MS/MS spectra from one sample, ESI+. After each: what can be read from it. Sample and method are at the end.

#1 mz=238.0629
67.0545 | 2;
74.0603 | 4;
81.0700 | 3;
89.0598 | 3;
95.0856 | 3;
108.0444 | 2;
109.1011 | 2;
119.0855 | 2;
121.1013 | 3;
123.0808 | 9 "C8H11O+ (C4H2ClNO lost)";
135.1171 | 2;
137.0156 | 8 "C8H6Cl+ (C4H7NO2 lost)";
137.0965 | 4 "C9H13O+ (C3ClNO lost)";
142.0654 | 23 "C10H8N+ (C2H5ClO2 lost)";
143.0733 | 12 "C10H9N+•";
146.0603 | 2;
147.0680 | 3;
159.1168 | 2;
160.0755 | 4;
161.0961 | 2;
163.0308 | 4 "C10H8Cl+ (C2H5NO2 lost)";
163.0755 | 2;
165.0103 | 31 "C9H6ClO+ (C3H7NO lost)";
166.0137 | 5;
167.0075 | 6;
170.0602 | 86 "C11H8NO+ (CH5ClO lost)";
171.0631 | 9;
178.0421 | 20 "C10H9ClN+ (C2H4O2 lost)";
179.0457 | 3;
179.1068 | 4;
180.0388 | 3;
202.0868 | 12 "C12H12NO2+ (HCl lost)";
206.0370 | 100 "C11H9ClNO+ (CH4O lost)";
207.0406 | 11;
208.0341 | 21;
238.0629 | 45 "precursor"
-> Likely formula C12H12ClNO2 ([M+H]+, ion C12H13ClNO2+). (p = 0.93). Retention 222 s.

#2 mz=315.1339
77.0058 | 9;
81.0701 | 10 "C6H9+";
86.0965 | 100 "C5H12N+";
87.0999 | 7;
93.0699 | 8 "C7H9+";
94.0321 | 11;
95.0856 | 13 "C7H11+";
109.1015 | 6 "C8H13+";
119.0859 | 6 "C9H11+ (C8H8N2O4 lost)";
121.1014 | 7 "C9H13+ (C8H6N2O4 lost)";
132.1023 | 47;
137.0601 | 7 "C8H9O2+ (C9H10N2O2 lost)";
156.1020 | 23 "C8H14NO2+ (C9H5NO2 lost)";
188.0710 | 32 "C11H10NO2+ (C6H9NO2 lost)";
189.0743 | 7;
192.1023 | 19 "C11H14NO2+ (C6H5NO2 lost)";
194.1181 | 8 "C11H16NO2+ (C6H3NO2 lost)";
200.0711 | 9 "C12H10NO2+ (C5H9NO2 lost)";
210.0913 | 14 "C14H12NO+ (C3H7NO3 lost)";
212.2010 | 11;
224.1070 | 7 "C15H14NO+ (C2H5NO3 lost)";
227.1180 | 61 "C14H15N2O+ (C3H4O3 lost)";
228.1215 | 8;
252.1026 | 8 "C16H14NO2+ (CH5NO2 lost)";
253.1333 | 14 "C16H17N2O+ (CH2O3 lost)";
255.1129 | 33 "C15H15N2O2+ (C2H4O2 lost)";
256.1165 | 6;
256.1366 | 8;
269.1284 | 29 "C16H17N2O2+ (CH2O2 lost)";
270.1131 | 14 "C16H16NO3+ (CH3NO lost)";
272.1158 | 8;
287.1390 | 35 "C16H19N2O3+ (CO lost)";
288.1419 | 6;
297.1235 | 28 "C17H17N2O3+ (H2O lost)";
298.1262 | 6;
315.1346 | 17 "precursor"
-> Likely formula C17H18N2O4 ([M+H]+, ion C17H19N2O4+). (p = 0.70). Retention 223 s.

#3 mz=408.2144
70.0655 | 3;
81.0337 | 5 "C5H5O+";
81.0701 | 3;
86.0964 | 4 "C5H12N+";
93.0699 | 3;
95.0856 | 4 "C7H11+";
99.0442 | 2;
116.0709 | 4;
133.0651 | 3;
153.0702 | 4;
165.0105 | 2;
170.0604 | 9 "C11H8NO+";
178.0780 | 4;
180.0812 | 17 "C13H10N+";
180.1023 | 3;
190.0656 | 16 "C14H8N+";
202.0866 | 3;
206.0371 | 24;
206.0842 | 9;
207.0921 | 99 "C14H11N2+";
208.0614 | 4 "C11H6N5+";
208.0954 | 16;
220.0525 | 15 "C15H8O2+•";
235.0979 | 100 "C14H11N4+ (C7H15N3O2 lost)";
236.1019 | 15;
238.0629 | 59;
239.0663 | 5;
248.0477 | 5;
257.1536 | 3;
294.0892 | 24;
321.2210 | 3;
339.2318 | 5;
371.2575 | 3;
377.1268 | 3;
391.1880 | 8 "C21H23N6O2+ (NH3 lost)";
392.1905 | 2
-> Likely formula C21H22N6O2 ([M+NH4]+, ion C21H26N7O2+). (p = 0.95). Retention 225 s.

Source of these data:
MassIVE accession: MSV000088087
